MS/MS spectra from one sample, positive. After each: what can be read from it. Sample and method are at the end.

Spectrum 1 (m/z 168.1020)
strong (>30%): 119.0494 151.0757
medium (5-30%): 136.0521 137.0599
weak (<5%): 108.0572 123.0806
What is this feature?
Putatively 3-methoxytyramine (C9H13NO2, [M+H]+): COc1cc(CCN)ccc1O. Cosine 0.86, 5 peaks. Eluted at 243 s.
Peak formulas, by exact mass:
  151.0757 C9H11O2+ (loss of NH3)
  136.0521 C8H8O2+•
  123.0806 C8H11O+ (loss of CH3NO)
  119.0494 C8H7O+ (loss of CH7NO)

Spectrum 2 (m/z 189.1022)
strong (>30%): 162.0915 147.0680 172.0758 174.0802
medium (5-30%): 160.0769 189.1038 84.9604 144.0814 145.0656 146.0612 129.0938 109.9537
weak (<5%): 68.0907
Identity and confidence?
Ion formula C11H13N2O+; adduct and structure open. Eluted at 250 s.
Peak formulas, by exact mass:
  189.1038 precursor
  174.0802 C10H10N2O+•
  172.0758 C11H10NO+ (loss of NH3)
  162.0915 C10H12NO+ (loss of HCN)
  160.0769 C10H10NO+ (loss of CH3N)
  147.0680 C9H9NO+•
  146.0612 C9H8NO+ (loss of C2H5N)
  145.0656 C10H9O+ (loss of CH4N2)
  144.0814 C10H10N+ (loss of CH3NO)

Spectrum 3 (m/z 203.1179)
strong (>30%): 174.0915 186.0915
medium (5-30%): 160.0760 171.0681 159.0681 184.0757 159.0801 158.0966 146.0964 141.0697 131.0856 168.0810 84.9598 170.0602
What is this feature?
Ion C12H15N2O+, likely [M+H]+ of C12H14N2O; structure open. Eluted at 261 s.
Structure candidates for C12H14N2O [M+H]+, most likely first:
  0.24 1-methyl-2,3,4,9-tetrahydro-1H-pyrido[3,4-b]indol-6-ol, CC1NCCc2c1[nH]c1ccc(O)cc21
  0.13 Tetrahydroharmol, CC1NCCc2c1[nH]c1cc(O)ccc21
  0.03 1,2,3,4,5,6-hexahydroazepino[4,5-b]indol-10-ol, Oc1cccc2[nH]c3c(c12)CCNCC3
  0.60 something else
Peak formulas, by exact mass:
  186.0915 C12H12NO+ (loss of NH3)
  174.0915 C11H12NO+ (loss of CH3N)
  171.0681 C11H9NO+•
  168.0810 C12H10N+ (loss of H2O + NH3)
  160.0760 C10H10NO+ (loss of C2H5N)
  159.0801 C11H11O+ (loss of CH4N2)
  159.0681 C10H9NO+•
  158.0966 C11H12N+ (loss of CH3NO)
  146.0964 C10H12N+ (loss of C2H3NO)
  141.0697 C11H9+ (loss of CH6N2O)
  131.0856 C10H11+ (loss of C2H4N2O)

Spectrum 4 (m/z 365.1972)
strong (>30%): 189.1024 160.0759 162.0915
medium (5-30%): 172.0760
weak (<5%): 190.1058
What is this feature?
Ion C21H25N4O2+, likely [M+H]+ of C21H24N4O2; structure open. Eluted at 273 s.
Peak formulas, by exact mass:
  189.1024 C11H13N2O+
  172.0760 C11H10NO+
  162.0915 C10H12NO+
  160.0759 C10H10NO+

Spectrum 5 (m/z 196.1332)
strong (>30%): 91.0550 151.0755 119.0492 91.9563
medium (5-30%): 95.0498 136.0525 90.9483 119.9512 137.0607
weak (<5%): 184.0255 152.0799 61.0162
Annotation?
Ion formula C11H18NO2+; adduct and structure open. Eluted at 274 s.
Peak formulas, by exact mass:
  151.0755 C9H11O2+ (loss of C2H7N)
  137.0607 C8H9O2+ (loss of C3H9N)
  119.0492 C8H7O+ (loss of C3H11NO)
  95.0498 C6H7O+
  91.0550 C7H7+

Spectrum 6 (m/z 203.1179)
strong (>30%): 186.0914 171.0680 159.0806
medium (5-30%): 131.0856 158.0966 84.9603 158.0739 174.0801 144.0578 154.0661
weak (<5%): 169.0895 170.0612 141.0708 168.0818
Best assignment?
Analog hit: 5-Methyltryptamine | Cc1ccc2[nH]cc(CCN)c2c1 | [M+H]+ | delta +27.9949 | +CO. (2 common, 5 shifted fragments) Likely C12H14N2O, observed as [M+H]+. The scaffold is a hypothesis. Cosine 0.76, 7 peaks. Eluted at 305 s.
Peak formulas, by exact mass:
  186.0914 C12H12NO+ (loss of NH3)
  171.0680 C11H9NO+•
  159.0806 C11H11O+ (loss of CH4N2)
  158.0966 C11H12N+ (loss of CH3NO)
  141.0708 C11H9+ (loss of CH6N2O)
  131.0856 C10H11+ (loss of C2H4N2O)

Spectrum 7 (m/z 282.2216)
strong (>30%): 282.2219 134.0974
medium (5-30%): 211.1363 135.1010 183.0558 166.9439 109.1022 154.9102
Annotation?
Ion C20H28N+, likely [M+H]+ of C20H27N; structure open. Likely class: Benzene and substituted derivatives. Eluted at 356 s.
Structure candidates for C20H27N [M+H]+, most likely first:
  0.40 N-phenyl-4-(2,4,4-trimethylpentan-2-yl)aniline, CC(C)(C)CC(C)(C)c1ccc(Nc2ccccc2)cc1
  0.10 DBDPA, CC(C)(C)c1ccc(Nc2ccc(C(C)(C)C)cc2)cc1
  0.06 4-(2-methylheptan-2-yl)-N-phenylaniline, CCCCCC(C)(C)c1ccc(Nc2ccccc2)cc1
  0.44 something else
Peak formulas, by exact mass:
  282.2219 precursor
  211.1363 C15H17N+•
  134.0974 C9H12N+
  109.1022 C8H13+

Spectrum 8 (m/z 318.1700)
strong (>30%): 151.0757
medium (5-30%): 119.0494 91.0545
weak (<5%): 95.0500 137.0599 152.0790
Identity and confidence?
Ion formula C18H24NO4+; adduct and structure open. Eluted at 365 s.
Peak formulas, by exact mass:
  151.0757 C9H11O2+
  119.0494 C8H7O+
  95.0500 C6H7O+
  91.0545 C7H7+

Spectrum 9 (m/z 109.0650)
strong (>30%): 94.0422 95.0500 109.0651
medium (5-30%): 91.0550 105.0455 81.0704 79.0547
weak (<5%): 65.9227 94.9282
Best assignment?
Ion C7H9O+, likely [M+H]+ of C7H8O; structure open. Eluted at 373 s.
Structure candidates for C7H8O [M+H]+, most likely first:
  0.08 4-methylcyclohexa-2,5-dien-1-one, CC1C=CC(=O)C=C1
  0.06 Cc1cccc(O)c1
  0.05 O-Cresol, Cc1ccccc1O
  0.81 something else
Peak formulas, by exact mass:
  109.0651 precursor
  95.0500 C6H7O+ (loss of CH2)
  94.0422 C6H6O+•
  91.0550 C7H7+ (loss of H2O)
  81.0704 C6H9+ (loss of CO)
  79.0547 C6H7+ (loss of CH2O)

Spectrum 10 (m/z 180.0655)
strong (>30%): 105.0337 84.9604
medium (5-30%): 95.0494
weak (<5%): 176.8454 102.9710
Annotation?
Ion formula C9H10NO3+; adduct and structure open. Eluted at 379 s.
Peak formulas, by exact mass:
  105.0337 C7H5O+ (loss of C2H5NO2)
  95.0494 C6H7O+ (loss of C3H3NO2)

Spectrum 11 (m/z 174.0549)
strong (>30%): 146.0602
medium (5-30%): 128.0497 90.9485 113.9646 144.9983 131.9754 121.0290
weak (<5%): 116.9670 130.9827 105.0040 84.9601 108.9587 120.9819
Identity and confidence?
Ion C10H8NO2+, likely [M+H]+ of C10H7NO2; structure open. Eluted at 395 s.
Structure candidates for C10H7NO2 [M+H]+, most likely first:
  0.37 2-quinolinecarboxylic acid, O=C(O)c1ccc2ccccc2n1
  0.63 something else
Peak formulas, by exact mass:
  146.0602 C9H8NO+ (loss of CO)
  128.0497 C9H6N+ (loss of CH2O2)
  121.0290 C7H5O2+ (loss of C3H3N)

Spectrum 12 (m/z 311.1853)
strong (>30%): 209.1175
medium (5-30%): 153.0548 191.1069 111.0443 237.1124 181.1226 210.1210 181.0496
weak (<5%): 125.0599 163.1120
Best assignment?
Ion C17H27O5+, likely [M+H]+ of C17H26O5; structure open. Eluted at 573 s.
Peak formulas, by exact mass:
  237.1124 C13H17O4+ (loss of C4H10O)
  209.1175 C12H17O3+
  191.1069 C12H15O2+
  181.1226 C11H17O2+
  181.0496 C9H9O4+
  153.0548 C8H9O3+
  111.0443 C6H7O2+

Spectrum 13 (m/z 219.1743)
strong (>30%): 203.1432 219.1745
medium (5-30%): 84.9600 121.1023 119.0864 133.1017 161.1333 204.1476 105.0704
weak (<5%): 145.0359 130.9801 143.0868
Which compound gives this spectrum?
Ion C15H23O+, likely [M+H]+ of C15H22O; structure open. Eluted at 608 s.
Structure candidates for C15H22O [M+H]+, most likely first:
  0.31 3,5-Di-tert-butylbenzaldehyde, CC(C)(C)c1cc(C=O)cc(C(C)(C)C)c1
  0.69 something else
Peak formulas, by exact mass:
  219.1745 precursor
  203.1432 C14H19O+ (loss of CH4)
  161.1333 C12H17+ (loss of C3H6O)
  133.1017 C10H13+ (loss of C5H10O)
  121.1023 C9H13+ (loss of C6H10O)
  119.0864 C9H11+
  105.0704 C8H9+

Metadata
Acquired on: Thermo Fusion
Sample: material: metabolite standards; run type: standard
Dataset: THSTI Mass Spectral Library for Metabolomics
Tags: metabolomics, standards
